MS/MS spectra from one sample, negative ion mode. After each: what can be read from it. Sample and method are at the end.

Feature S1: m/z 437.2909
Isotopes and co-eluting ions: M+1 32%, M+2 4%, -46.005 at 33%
high: 391.286 [C24H39O4-]
low: 61.988; 67.002; 91.990; 144.896; 149.985; 327.269; 343.263; 345.281 [C23H37O2-]; 437.292 [C25H41O6- precursor]
Call: Composition C25H41O6-; not identified further. Class: Steroids and steroid derivatives. RT 1.3 min. CE 53.

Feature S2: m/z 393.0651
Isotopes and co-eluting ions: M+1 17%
high: 79.958
mid: 80.966 [HO3S-]; 83.014 [C4H3O2-]; 91.991; 107.051; 313.110; 393.065 [C18H17O8S- precursor]
low: 66.948; 75.881; 121.031; 355.394
Call: Likely formula C18H18O8S ([M-H]-, ion C18H17O8S-). Class: Furanoid lignans. RT 1.6 min. CE 53.

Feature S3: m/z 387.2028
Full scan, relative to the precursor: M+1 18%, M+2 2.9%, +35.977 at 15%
high: 71.014 [C3H3O2-]; 75.009 [C2H3O3-]; 91.990; 387.203 [C19H31O8- precursor]
mid: 59.014 [C2H3O2-]; 72.994 [C2HO3-]; 85.030 [C4H5O2-]
low: 55.019 [C3H3O-]; 88.007; 190.888
Call: Likely formula C19H32O8 ([M-H]-, ion C19H31O8-). RT 2.4 min. CE 53.

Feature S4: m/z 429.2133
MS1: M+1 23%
high: 429.214 [C21H33O9- precursor]
mid: 59.014 [C2H3O2-]; 71.014 [C3H3O2-]; 75.009 [C2H3O3-]; 91.990
low: 72.994 [C2HO3-]
Call: Tentative composition C21H33O9-. RT 2.4 min. CE 53.

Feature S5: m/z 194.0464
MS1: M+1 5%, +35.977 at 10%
high: 93.035 [C6H5O-]
mid: 74.025 [C2H4NO2-]; 100.005
low: 51.076; 91.989; 91.993
Call: Composition C9H8NO4-; not identified further. Class: Carboxylic acids and derivatives. RT 3.4 min. CE 53.

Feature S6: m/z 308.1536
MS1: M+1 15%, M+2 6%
high: 80.966 [HO3S-]
low: 79.958; 91.991; 127.852; 238.034
Call: Likely formula C13H27NO5S ([M-H]-, ion C13H26NO5S-). RT 3.4 min. CE 53.

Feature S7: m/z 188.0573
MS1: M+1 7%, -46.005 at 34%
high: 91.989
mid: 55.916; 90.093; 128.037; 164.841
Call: Not annotated. RT 3.8 min. CE 53.

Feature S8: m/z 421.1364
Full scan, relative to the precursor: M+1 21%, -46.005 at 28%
high: 255.089 [C13H11N4O2-]
mid: 62.889; 91.993; 98.096; 212.084 [C12H10N3O-]
Call: Composition C18H21N4O8-; not identified further. Class: Pteridines and derivatives. RT 4.9 min. CE 53.

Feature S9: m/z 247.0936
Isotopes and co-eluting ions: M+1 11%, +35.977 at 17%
high: 74.025 [C2H4NO2-]; 87.057 [C3H7N2O-]; 99.057 [C4H7N2O-]
mid: 64.085
Call: Composition C9H15N2O6-; not identified further. Class: Carboxylic acids and derivatives. RT 6.2 min. CE 53.

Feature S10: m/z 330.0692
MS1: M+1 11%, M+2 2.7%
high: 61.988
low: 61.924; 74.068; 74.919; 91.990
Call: Precursor ion composition C10H12N5O8-; no structure assigned. RT 7.4 min. CE 53.

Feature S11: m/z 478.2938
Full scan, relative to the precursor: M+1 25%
high: 78.959 [O3P-]
mid: 281.249 [C18H33O2-]; 478.295 [C23H45NO7P- precursor]
low: 58.927; 62.964; 68.048; 103.853; 140.014; 152.997 [C3H6O5P-]; 196.040
Call: [M-H]- of C23H46NO7P. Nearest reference: LPE 18:1; the fit is partial. The chain is known only by its carbons and double bonds. Class: lysophosphatidylethanolamine. RT 7.8 min. CE 53.

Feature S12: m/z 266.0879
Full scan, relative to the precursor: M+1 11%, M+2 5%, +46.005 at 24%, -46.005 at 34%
high: 59.014 [C2H3O2-]
mid: 55.997; 100.042; 246.881
Call: Composition C9H16NO8-; not identified further. RT 8.5 min. CE 53.

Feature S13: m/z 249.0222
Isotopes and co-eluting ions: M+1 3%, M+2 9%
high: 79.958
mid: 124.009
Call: Composition C4H13N2O6S2-; not identified further. Class: Organic sulfonic acids and derivatives. RT 10.9 min. CE 53.

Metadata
MS platform: Thermo Q Exactive Orbitrap
Study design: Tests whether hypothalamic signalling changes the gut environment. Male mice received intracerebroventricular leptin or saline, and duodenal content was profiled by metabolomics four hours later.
Run type: pooled QC
Run details: material: Duodenum; treatment group: Quality Control; sample source: Quality Control
Title: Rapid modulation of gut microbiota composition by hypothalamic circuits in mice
